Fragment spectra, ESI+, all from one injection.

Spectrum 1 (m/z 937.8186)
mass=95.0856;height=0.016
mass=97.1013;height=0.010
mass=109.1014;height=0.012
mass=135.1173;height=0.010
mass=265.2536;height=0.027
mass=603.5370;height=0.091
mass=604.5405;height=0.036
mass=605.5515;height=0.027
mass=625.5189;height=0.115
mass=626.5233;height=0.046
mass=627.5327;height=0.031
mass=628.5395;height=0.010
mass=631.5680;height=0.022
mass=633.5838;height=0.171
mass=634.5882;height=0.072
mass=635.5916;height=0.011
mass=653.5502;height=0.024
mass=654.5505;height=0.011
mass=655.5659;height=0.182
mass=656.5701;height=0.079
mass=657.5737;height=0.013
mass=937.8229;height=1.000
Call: Ion C59H110NaO6+, likely [M+Na]+ of C59H110O6; structure open. Class: Glycerolipids. Retention time: 29.4 min.
Fragment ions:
937.8229 = C59H110NaO6+ (precursor)
653.5502 = C41H74NaO4+
633.5838 = C41H77O4+
631.5680 = C41H75O4+
625.5189 = C39H70NaO4+
603.5370 = C39H71O4+
265.2536 = C18H33O+
135.1173 = C10H15+
109.1014 = C8H13+
97.1013 = C7H13+
95.0856 = C7H11+

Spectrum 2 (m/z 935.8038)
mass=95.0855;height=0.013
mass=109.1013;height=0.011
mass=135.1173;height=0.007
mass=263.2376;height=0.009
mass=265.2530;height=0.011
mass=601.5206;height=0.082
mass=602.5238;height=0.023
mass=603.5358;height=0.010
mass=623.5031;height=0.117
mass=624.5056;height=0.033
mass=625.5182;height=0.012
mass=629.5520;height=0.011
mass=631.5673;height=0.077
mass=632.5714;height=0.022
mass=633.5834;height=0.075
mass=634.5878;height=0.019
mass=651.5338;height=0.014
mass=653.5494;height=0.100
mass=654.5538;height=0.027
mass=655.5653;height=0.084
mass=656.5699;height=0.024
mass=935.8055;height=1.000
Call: Tentative composition C59H108NaO6+. Retention time: 28.9 min.
Fragment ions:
935.8055 = C59H108NaO6+ (precursor)
651.5338 = C41H72NaO4+
633.5834 = C41H77O4+
629.5520 = C41H73O4+
623.5031 = C39H68NaO4+
601.5206 = C39H69O4+
265.2530 = C18H33O+
263.2376 = C18H31O+
135.1173 = C10H15+
109.1013 = C8H13+
95.0855 = C7H11+

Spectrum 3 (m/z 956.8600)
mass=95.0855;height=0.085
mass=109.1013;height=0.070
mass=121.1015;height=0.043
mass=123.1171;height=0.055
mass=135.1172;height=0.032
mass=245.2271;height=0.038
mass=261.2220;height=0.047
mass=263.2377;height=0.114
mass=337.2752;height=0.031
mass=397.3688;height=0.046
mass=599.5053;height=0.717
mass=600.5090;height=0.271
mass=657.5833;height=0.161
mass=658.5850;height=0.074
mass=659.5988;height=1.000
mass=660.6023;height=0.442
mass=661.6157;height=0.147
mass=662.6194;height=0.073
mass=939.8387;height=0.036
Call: [M+NH4]+ of TG 58:4, C61H110O6 (rule-based lipid annotation). Retention time: 28.9 min.
Fragment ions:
661.6157 = C43H81O4+
659.5988 = C43H79O4+
657.5833 = C43H77O4+
599.5053 = C39H67O4+
397.3688 = C25H49O3+
263.2377 = C18H31O+
261.2220 = C18H29O+
123.1171 = C9H15+
121.1015 = C9H13+
109.1013 = C8H13+
95.0855 = C7H11+

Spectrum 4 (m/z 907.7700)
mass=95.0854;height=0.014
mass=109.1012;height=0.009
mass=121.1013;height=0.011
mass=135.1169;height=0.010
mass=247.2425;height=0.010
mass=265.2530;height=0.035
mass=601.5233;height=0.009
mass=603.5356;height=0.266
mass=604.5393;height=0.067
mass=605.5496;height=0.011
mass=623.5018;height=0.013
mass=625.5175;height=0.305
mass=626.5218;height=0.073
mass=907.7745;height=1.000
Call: Ion C57H104NaO6+, likely [M+Na]+ of C57H104O6; structure open. Class: Glycerolipids. Retention time: 28.2 min.
Fragment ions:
907.7745 = C57H104NaO6+ (precursor)
623.5018 = C39H68NaO4+
265.2530 = C18H33O+
95.0854 = C7H11+

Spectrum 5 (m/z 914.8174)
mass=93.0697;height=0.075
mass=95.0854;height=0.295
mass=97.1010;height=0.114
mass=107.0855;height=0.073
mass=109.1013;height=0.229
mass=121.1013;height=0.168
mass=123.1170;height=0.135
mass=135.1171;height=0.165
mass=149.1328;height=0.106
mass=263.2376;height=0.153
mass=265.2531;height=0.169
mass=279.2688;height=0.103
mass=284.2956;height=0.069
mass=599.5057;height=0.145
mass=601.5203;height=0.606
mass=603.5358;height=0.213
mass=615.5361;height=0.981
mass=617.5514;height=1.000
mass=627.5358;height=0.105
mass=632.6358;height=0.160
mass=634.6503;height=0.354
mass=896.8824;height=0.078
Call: The ion is C58H108NO6+. Class: Glycerolipids. Retention time: 28.1 min.
Fragment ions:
634.6503 = C42H84NO2+
632.6358 = C42H82NO2+
627.5358 = C41H71O4+
617.5514 = C40H73O4+
615.5361 = C40H71O4+
603.5358 = C39H71O4+
601.5203 = C39H69O4+
599.5057 = C39H67O4+
284.2956 = C18H38NO+
279.2688 = C19H35O+
265.2531 = C18H33O+
263.2376 = C18H31O+
149.1328 = C11H17+
135.1171 = C10H15+
123.1170 = C9H15+
121.1013 = C9H13+
109.1013 = C8H13+
107.0855 = C8H11+
97.1010 = C7H13+
95.0854 = C7H11+
93.0697 = C7H9+

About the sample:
Organism or sample type: Homo sapiens
Acquired on: LTQ Velos ETD
Study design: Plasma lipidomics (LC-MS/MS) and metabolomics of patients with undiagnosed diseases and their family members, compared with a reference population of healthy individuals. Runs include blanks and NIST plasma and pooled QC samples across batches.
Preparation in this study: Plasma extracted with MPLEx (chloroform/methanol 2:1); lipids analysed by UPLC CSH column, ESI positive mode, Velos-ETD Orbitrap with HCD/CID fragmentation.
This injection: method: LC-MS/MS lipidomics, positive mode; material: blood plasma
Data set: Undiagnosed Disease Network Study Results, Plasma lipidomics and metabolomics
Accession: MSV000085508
